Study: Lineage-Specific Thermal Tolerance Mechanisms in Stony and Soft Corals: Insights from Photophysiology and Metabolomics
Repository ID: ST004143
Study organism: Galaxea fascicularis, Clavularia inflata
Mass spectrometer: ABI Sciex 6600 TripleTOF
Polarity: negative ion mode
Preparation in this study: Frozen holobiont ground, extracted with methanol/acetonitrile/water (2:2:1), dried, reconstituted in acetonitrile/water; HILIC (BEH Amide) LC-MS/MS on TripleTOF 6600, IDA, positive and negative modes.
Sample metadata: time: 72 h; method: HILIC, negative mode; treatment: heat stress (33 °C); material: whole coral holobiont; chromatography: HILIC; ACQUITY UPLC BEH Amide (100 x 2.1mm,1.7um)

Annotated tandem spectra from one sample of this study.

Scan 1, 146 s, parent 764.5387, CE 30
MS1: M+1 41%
227.200[40] = C14H27O2- | 462.299[21] | 561.471[26] | 690.502[999] = C37H73NO8P- (C3H6O2 lost)
Interpretation: Lipid PC 30:0 (C38H76NO8P, [M+CH3COO]-); chains and positions are not fixed.

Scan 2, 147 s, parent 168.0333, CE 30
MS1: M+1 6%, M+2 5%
79.958[457] | 95.953[57] | 96.961[999] = HO4S- (C4H9N lost) | 132.868[39] | 168.036[21]
Interpretation: Likely formula C4H11NO4S ([M-H]-, ion C4H10NO4S-). Class: Organic sulfuric acids and derivatives.
Ranked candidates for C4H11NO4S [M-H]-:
- 0.18 [2-(dimethylamino)ethoxy]sulfonic acid, CN(C)CCOS(=O)(=O)O
- 0.07 2-(ethylamino)ethyl hydrogen sulfate, CCNCCOS(=O)(=O)O
- 0.03 (2-amino-2-methylpropyl) hydrogen sulfate, CC(C)(N)COS(=O)(=O)O
- 0.72 none of these

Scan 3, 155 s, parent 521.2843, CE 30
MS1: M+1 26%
152.996[41] = C3H6O5P- | 227.025[28] | 293.245[930] = C19H33O2- | 521.287[999] = C25H46O9P- (precursor)
Interpretation: lysophosphatidylglycerol; LPG 19:2; C25H47O9P; [M-H]-.

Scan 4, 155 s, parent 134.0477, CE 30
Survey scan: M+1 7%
65.015[218] = C3HN2- (C2H3N3 lost) | 68.026[54] | 80.026[21] | 92.026[490] = C4H2N3- (CH2N2 lost) | 107.036[999] = C4H3N4- (HCN lost) | 134.048[808] = C5H4N5- (precursor)
Interpretation: Neutral formula C5H5N5 ([M-H]-); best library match Adenine, SMILES Nc1ncnc2[nH]cnc12. Class: Imidazopyrimidines.

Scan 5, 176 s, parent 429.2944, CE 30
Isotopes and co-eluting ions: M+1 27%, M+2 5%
74.028[80] | 87.058[108] = C3H7N2O- | 99.056[231] = C4H7N2O- | 104.030[24] | 104.037[47] | 129.065[79] | 129.075[79] | 131.048[186] | 140.974[28] | 141.065[496] | 159.071[263] | 164.072[59] = C9H10NO2- | 173.057[503] = C6H9N2O4- | 342.264[257] = C19H36NO4- (C3H5NO2 lost) | 356.985[44] | 399.287[999] = C21H39N2O5- (CH2O lost) | 411.294[188] | 429.289[360]
Interpretation: Likely formula C22H42N2O6 ([M-H]-, ion C22H41N2O6-). Class: Carboxylic acids and derivatives.
Ranked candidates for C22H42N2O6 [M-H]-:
- 0.24 N-3-hydroxy-13-methyl-hexadecanoyl glycyl-serine, CC(C)CCCCCCCCCCCC(O)CC(=O)NCC(=O)NC(CO)C(=O)O
- 0.08 CCCCCCCCCCCCCCC(O)CC(=O)NCC(=O)NC(CO)C(=O)O (in silico)
- 0.68 none of these

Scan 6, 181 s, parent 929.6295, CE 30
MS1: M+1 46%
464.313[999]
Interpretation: The ion is C46H95N2O12P2-. Class: Glycerophospholipids. This ion alone may not settle the call.

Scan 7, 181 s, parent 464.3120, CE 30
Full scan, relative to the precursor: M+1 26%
78.959[24] = O3P- | 140.012[53] = C2H7NO4P- | 196.038[136] = C5H11NO5P- | 267.268[69] = C18H35O- | 403.260[51] = C21H40O5P- (C2H7NO lost) | 464.314[999] = C23H47NO6P- (precursor)
Interpretation: The ion is C23H47NO6P-. Class: Glycerophospholipids.

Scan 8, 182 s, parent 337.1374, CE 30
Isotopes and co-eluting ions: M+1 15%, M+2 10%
75.008[91] = C2H3O3- | 84.010[32] | 88.040[607] = C3H6NO2- | 88.049[230] | 101.072[158] = C4H9N2O- | 113.076[37] | 129.067[119] = C5H9N2O2- | 145.061[168] = C5H9N2O3- | 145.069[84] | 157.064[131] = C11H9O- | 186.055[739] = C11H8NO2- | 204.066[999] = C11H10NO3- | 231.115[452] = C13H15N2O2- | 258.918[281] | 293.115[419] = C14H17N2O5- (C2H4O lost)
Interpretation: Likely formula C16H22N2O6 ([M-H]-, ion C16H21N2O6-). Class: Carboxylic acids and derivatives.
Ranked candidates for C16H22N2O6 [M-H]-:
- 0.19 CC(NC(=O)C(NC(=O)C(O)Cc1ccccc1)C(C)O)C(=O)O (in silico)
- 0.81 none of these

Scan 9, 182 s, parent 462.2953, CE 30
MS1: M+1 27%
78.960[28] = O3P- | 140.012[72] = C2H7NO4P- | 196.037[160] = C5H11NO5P- | 265.254[90] = C18H33O- | 401.246[54] = C21H38O5P- (C2H7NO lost) | 462.298[999] = C23H45NO6P- (precursor)
Interpretation: The ion is C23H45NO6P-. Class: Glycerophospholipids.

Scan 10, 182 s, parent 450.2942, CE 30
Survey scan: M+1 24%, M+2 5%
78.959[11] = O3P- | 140.009[45] | 152.996[8] = C3H6O5P- | 196.036[190] = C5H11NO5P- | 253.217[6] | 253.250[78] | 389.230[13] | 389.252[26] | 414.282[11] | 450.295[999] = C22H45NO6P- (precursor)
Interpretation: The ion is C22H45NO6P-. Class: Glycerophospholipids.

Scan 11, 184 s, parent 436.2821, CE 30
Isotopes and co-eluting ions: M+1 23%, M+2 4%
78.959[45] = O3P- | 140.012[89] = C2H7NO4P- | 152.995[7] | 196.038[222] = C5H11NO5P- | 239.238[130] = C16H31O- | 375.229[60] = C19H36O5P- (C2H7NO lost) | 393.240[6] | 436.283[999] = C21H43NO6P- (precursor)
Interpretation: The ion is C21H43NO6P-. Class: Glycerophospholipids.

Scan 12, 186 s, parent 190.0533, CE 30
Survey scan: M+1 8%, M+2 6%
41.999[23] | 46.997[999] = CH3S- | 57.037[35] | 59.015[27] | 84.046[215] = C4H6NO- | 98.062[58] = C5H8NO- (C2H4O2S lost) | 112.040[62] = C5H6NO2- (C2H6OS lost)
Interpretation: N-acetyl-dl-methionine, C7H13NO3S, [M-H]-, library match (level 2). SMILES CSCCC(N=C(C)O)C(=O)O. Class: Organic acids and derivatives > Carboxylic acids and derivatives.

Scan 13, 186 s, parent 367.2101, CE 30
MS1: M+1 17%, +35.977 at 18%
59.016[277] | 85.031[999] = C4H5O2- | 145.062[145] | 156.011[301] | 225.063[181]
Interpretation: The ion is C20H31O6-.

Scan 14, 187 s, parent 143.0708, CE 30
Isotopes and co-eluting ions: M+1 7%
41.004[167] = C2HO- | 57.038[196] | 59.014[999] = C2H3O2- (C5H8O lost) | 71.051[603] = C4H7O- (C3H4O2 lost)
Interpretation: Likely formula C7H12O3 ([M-H]-, ion C7H11O3-). Class: Fatty Acyls.
Ranked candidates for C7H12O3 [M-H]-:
- 0.22 4-propionyl butyric acid, CCC(=O)CCCC(=O)O
- 0.03 4-methyl-5-oxohexanoic acid, CC(=O)C(C)CCC(=O)O
- 0.03 5-Acetylvaleric Acid, CC(=O)CCCCC(=O)O
- 0.72 none of these

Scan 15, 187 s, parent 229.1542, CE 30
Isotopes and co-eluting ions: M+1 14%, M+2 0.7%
59.013[197] = C2H3O2- | 71.015[270] | 115.091[481] | 130.087[999] = C6H12NO2- (C5H9NO lost) | 168.980[111] | 185.164[669] = C10H21N2O- (CO2 lost)
Interpretation: Likely formula C11H22N2O3 ([M-H]-, ion C11H21N2O3-). Class: Carboxylic acids and derivatives.
Ranked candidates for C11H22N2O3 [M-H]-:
- 0.19 Valylleucine, CC(C)CC(NC(=O)C(N)C(C)C)C(=O)O
- 0.10 ValylIsoleucine, CCC(C)C(NC(=O)C(N)C(C)C)C(=O)O
- 0.71 none of these

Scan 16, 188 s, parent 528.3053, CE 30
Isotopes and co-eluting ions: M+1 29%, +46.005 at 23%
196.039[52] | 214.041[29] | 287.274[51] = C21H35- | 331.261[999] = C22H35O2- | 423.280[24] | 467.352[25] | 478.279[35] | 484.309[89] | 498.329[32] | 528.306[340] = C27H47NO7P- (precursor)
Interpretation: [M-H]- of LPE 22:4, C27H48NO7P (rule-based lipid annotation). The chain is known only by its carbons and double bonds.

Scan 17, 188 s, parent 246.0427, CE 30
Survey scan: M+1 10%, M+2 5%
42.000[227] | 66.036[123] = C4H4N- | 74.007[160] = C2H4NS- | 78.034[118] = C5H4N- | 84.045[129] = C4H6NO- | 92.049[121] | 93.032[282] | 94.030[420] = C5H4NO- | 96.045[999] = C5H6NO- | 108.046[365] = C6H6NO- | 110.060[106] = C6H8NO- | 120.044[943] = C7H6NO- | 122.060[496] = C7H8NO- | 124.024[247] = C2H6NO5- | 138.055[949] = C7H8NO2- | 140.036[479] = C6H6NO3- | 142.031[201] | 160.019[127]
Interpretation: Likely formula C9H13NO5S ([M-H]-, ion C9H12NO5S-).

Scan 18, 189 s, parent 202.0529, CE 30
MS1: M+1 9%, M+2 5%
59.014[999] = C2H3O2- | 60.018[103] | 66.041[22] | 73.011[30] | 86.007[29] | 108.044[55] = C6H6NO- (C2H6O2S lost) | 142.033[40]
Interpretation: Level 4: C8H12NO3S-.

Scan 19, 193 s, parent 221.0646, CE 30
59.014[999] = C2H3O2- | 61.988[24] | 71.014[93] = C3H3O2- | 71.020[32] | 73.032[26] | 85.027[21] | 87.011[21] | 101.023[76] = C4H5O3-
Interpretation: Likely formula C8H14O7 ([M-H]-, ion C8H13O7-).
Ranked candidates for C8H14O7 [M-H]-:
- 0.11 CC(=O)OC(C(=O)CO)C(O)C(O)CO (in silico)
- 0.03 [(3S,4R,5R)-3,4,5,6-tetrahydroxy-2-oxohexyl] acetate, CC(=O)OCC(=O)C(O)C(O)C(O)CO
- 0.86 none of these

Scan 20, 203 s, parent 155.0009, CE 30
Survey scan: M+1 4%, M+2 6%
59.014[292] = C2H3O2- (CH4O3S lost) | 79.958[999] | 80.966[31] | 94.981[447] = CH3O3S- (C2H4O2 lost) | 136.990[21] | 154.999[23]
Interpretation: The ion is C3H7O5S-. Class: Organic sulfonic acids and derivatives.
